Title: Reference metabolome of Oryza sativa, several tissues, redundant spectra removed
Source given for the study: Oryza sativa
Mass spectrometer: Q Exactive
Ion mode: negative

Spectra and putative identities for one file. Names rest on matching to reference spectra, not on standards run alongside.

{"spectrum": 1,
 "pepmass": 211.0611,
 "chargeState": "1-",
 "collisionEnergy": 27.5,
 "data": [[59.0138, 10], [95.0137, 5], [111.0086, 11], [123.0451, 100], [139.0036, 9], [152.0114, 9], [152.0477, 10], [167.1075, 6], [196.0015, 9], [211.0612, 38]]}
Peaks explained: 123.0451 C7H7O2-, 111.0086 C5H3O3-. C10H11O5-; most likely C10H12O5 as [M-H]-. No structure assigned. Class: Benzene and substituted derivatives.

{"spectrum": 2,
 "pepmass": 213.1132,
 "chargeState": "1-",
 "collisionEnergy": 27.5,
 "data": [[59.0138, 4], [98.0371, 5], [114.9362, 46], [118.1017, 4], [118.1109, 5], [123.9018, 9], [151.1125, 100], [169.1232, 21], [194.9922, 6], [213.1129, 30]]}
Peaks explained: 169.1232 C10H17O2-, 151.1125 C10H15O-, 59.0138 C2H3O2-. C11H17O4-; most likely C11H18O4 as [M-H]-. No structure assigned.
Candidates for C11H18O4 [M-H]-, with the chance of each: CC12CCC(C(=O)O)(C(O)C1O)C2(C)C (0.12) | other (0.88)

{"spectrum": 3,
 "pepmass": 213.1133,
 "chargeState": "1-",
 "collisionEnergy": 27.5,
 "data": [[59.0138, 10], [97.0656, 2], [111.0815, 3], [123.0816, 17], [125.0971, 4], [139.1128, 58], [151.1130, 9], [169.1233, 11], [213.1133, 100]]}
Main product ions: 169.1233 C10H17O2-, 151.1130 C10H15O-, 139.1128 C9H15O-, 125.0971 C8H13O-, 123.0816 C8H11O-, 59.0138 C2H3O2-. C11H17O4-; most likely C11H18O4 as [M-H]-. No structure assigned.

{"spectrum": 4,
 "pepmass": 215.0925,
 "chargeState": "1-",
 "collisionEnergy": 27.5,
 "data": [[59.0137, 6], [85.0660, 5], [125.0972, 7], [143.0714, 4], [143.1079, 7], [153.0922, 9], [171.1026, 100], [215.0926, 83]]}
Peaks explained: 171.1026 C9H15O3-, 153.0922 C9H13O2-, 143.1079 C8H15O2-, 125.0972 C8H13O-, 85.0660 C5H9O-, 59.0137 C2H3O2-. C10H15O5-; most likely C10H16O5 as [M-H]-. No structure assigned.

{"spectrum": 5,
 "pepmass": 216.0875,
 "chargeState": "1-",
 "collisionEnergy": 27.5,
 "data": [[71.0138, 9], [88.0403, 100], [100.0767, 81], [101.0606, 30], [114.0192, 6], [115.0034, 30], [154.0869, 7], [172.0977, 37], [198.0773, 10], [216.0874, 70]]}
The ion is C9H14NO5-. Class: Carboxylic acids and derivatives.

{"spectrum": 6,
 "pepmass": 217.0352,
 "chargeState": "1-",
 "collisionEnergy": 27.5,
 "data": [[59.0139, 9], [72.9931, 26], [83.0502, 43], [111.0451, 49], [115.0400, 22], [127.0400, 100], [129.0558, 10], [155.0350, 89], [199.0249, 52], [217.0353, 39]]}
C8H9O7-; most likely C8H10O7 as [M-H]-. No structure assigned.
Candidates for C8H10O7 [M-H]-, with the chance of each: 1-hydroxypent-2-ene-1,2,5-tricarboxylic acid, O=C(O)CCC=C(C(=O)O)C(O)C(=O)O (0.10) | O=C(O)CCC(CC(=O)C(=O)O)C(=O)O (in silico) (0.06) | 3-(carboxymethyl)-2-oxohexanedioic acid, O=C(O)CCC(CC(=O)O)C(=O)C(=O)O (0.05) | O=C1CCC(CC(O)C(=O)O)(C(=O)O)O1 (in silico) (0.03) | other (0.76)

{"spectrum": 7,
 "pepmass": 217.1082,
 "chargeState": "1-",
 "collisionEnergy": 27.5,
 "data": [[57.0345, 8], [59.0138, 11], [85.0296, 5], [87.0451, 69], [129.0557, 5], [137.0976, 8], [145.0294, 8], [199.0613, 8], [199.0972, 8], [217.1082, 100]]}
The ion is C10H17O5-.

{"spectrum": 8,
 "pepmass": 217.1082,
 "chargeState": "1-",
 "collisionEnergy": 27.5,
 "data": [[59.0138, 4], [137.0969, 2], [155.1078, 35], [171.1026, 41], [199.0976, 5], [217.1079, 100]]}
Peaks explained: 171.1026 C9H15O3-, 155.1078 C9H15O2-. The ion is C10H17O5-.

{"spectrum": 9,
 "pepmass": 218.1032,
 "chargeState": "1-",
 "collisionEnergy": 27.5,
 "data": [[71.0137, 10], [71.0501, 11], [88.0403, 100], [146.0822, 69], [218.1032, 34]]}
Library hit: pantothenic acid; C9H17NO5; [M-H]-; CC(C)(CO)C(O)C(=O)NCCC(=O)O. Compound class: Organic oxygen compounds > Organooxygen compounds.

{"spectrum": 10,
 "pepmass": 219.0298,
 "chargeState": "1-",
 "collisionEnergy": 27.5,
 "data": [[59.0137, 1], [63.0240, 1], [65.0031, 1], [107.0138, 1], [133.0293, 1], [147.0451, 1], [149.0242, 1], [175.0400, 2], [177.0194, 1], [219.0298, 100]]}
Assigned ions: 177.0194 C9H5O4-, 175.0400 C10H7O3-, 149.0242 C8H5O3-, 133.0293 C8H5O2-, 65.0031 C4HO-, 63.0240 C5H3-. C11H7O5-; most likely C11H8O5 as [M-H]-. No structure assigned.
Candidates for C11H8O5 [M-H]-, with the chance of each: AGI-7, CC(=O)c1coc(=O)c2c(O)cc(O)cc12 (0.14) | 6,8-dihydroxy-3-methyl-1-oxoisochromene-4-carbaldehyde, Cc1oc(=O)c2c(O)cc(O)cc2c1C=O (0.03) | other (0.83)

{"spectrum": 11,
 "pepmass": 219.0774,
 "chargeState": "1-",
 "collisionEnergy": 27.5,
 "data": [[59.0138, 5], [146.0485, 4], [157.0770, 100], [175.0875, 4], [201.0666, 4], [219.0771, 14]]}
Fragments: 157.0770 C10H9N2-, 59.0138 C2H3O2-. C11H11N2O3-; most likely C11H12N2O3 as [M-H]-. No structure assigned.
Candidates for C11H12N2O3 [M-H]-, with the chance of each: O=C(O)C1CC2(O)c3ccccc3NC2N1 (0.30) | Oxindolylalanine, NC(CC1C(=O)Nc2ccccc21)C(=O)O (0.20) | O=C(O)C1CC2c3ccccc3NOC2N1 (0.06) | other (0.44)

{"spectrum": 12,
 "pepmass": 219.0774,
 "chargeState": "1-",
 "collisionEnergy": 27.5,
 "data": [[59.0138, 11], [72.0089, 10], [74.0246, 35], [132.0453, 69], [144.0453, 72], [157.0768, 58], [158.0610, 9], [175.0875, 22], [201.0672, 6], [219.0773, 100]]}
C11H11N2O3-; most likely C11H12N2O3 as [M-H]-. No structure assigned. Class: Indoles and derivatives.
Candidates for C11H12N2O3 [M-H]-, with the chance of each: Oxindolylalanine, NC(CC1C(=O)Nc2ccccc21)C(=O)O (0.19) | O=C(O)C1CC2(O)c3ccccc3NC2N1 (0.12) | O=C(O)C1CNC2Nc3ccccc3C21O (0.04) | 2-amino-3-(3-hydroxyindol-3-yl)propanoic acid, NC(CC1(O)C=Nc2ccccc21)C(=O)O (0.04) | other (0.61)
